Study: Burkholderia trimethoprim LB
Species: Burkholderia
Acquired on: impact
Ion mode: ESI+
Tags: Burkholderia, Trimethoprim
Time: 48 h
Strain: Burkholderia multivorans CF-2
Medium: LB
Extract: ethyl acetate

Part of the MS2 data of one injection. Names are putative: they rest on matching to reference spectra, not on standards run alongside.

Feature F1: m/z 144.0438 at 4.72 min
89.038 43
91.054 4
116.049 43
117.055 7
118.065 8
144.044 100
Composition C9H6NO+; not identified further.
Chance of each structure: Indole-2-carboxylic acid, O=C(O)c1cc2ccccc2[nH]1 as [M+H-H2O]+ (0.06); O=c1c2[nH]c3ccccc3c12 as [M+H]+ (in silico) (0.04); not listed (0.90)
Peak formulas, by exact mass: m/z 89.038 C7H5+ loss of C2HNO; m/z 116.049 C8H6N+ loss of CO; m/z 144.044 precursor

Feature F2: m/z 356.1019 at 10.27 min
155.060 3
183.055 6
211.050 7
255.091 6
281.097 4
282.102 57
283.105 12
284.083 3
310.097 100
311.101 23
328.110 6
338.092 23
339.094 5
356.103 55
C21H14N3O3+; most likely C21H13N3O3 as [M+H]+. No structure assigned.
Chance of each structure for C21H13N3O3 [M+H]+: Pityriacitrin B, O=C(O)c1cc2c([nH]c3ccccc32)c(C(=O)c2c[nH]c3ccccc23)n1 (0.43); O=C(O)c1cc2c([nH]c3ccccc32)c(=O)c(-c2c[nH]c3ccccc23)n1 (0.10); not listed (0.47)
Peak formulas, by exact mass: m/z 183.055 C11H7N2O+; m/z 211.050 C12H7N2O2+; m/z 255.091 C18H11N2+; m/z 282.102 C19H12N3+ loss of C2H2O3; m/z 310.097 C20H12N3O+ loss of CH2O2; m/z 338.092 C21H12N3O2+ loss of H2O; m/z 356.103 precursor

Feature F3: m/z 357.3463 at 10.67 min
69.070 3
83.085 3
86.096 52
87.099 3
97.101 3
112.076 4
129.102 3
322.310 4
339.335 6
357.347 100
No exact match. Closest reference: 3-hydroxylauroyl cadaverine, CCCCCCCCCC(O)CC(=O)NCCCCCN ([M+H]+ 301.2850), shifted by +56.0626 (+C4H8). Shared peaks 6, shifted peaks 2. Formula C21H44N2O2, [M+H]+. Most simply C4H8 more (longer chain), position undetermined. Treat the relationship as a lead only.
Peak formulas, by exact mass: m/z 69.070 C5H9+; m/z 83.085 C6H11+; m/z 86.096 C5H12N+; m/z 97.101 C7H13+; m/z 112.076 C6H10NO+; m/z 129.102 C6H13N2O+; m/z 322.310 C21H40NO+ loss of H2O + NH3; m/z 357.347 precursor

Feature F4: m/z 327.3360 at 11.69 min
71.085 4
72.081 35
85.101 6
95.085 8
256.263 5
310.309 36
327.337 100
C20H42N2O, seen as [M+H]+. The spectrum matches palmitoylputrescine, CCCCCCCCCCCCCCCC(=O)NCCCCN (MSI level 2). Chain isomers are possible. Compound class: Lipids and lipid-like molecules / Fatty Acyls.
Peak formulas, by exact mass: m/z 71.085 C5H11+; m/z 72.081 C4H10N+; m/z 85.101 C6H13+; m/z 95.085 C7H11+; m/z 256.263 C16H34NO+ loss of C4H9N; m/z 310.309 C20H40NO+ loss of NH3; m/z 327.337 precursor

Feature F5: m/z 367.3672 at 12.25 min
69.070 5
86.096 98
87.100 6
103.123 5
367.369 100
Composition C23H47N2O+; not identified further.
Peak formulas, by exact mass: m/z 69.070 C5H9+; m/z 86.096 C5H12N+; m/z 103.123 C5H15N2+; m/z 367.369 precursor

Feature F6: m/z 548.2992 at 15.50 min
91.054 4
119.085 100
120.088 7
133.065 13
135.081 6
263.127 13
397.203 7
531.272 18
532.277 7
Level 4: C33H42NO6+.
Peak formulas, by exact mass: m/z 119.085 C9H11+; m/z 133.065 C9H9O+; m/z 135.081 C9H11O+; m/z 263.127 C15H19O4+; m/z 531.272 C33H39O6+ loss of NH3
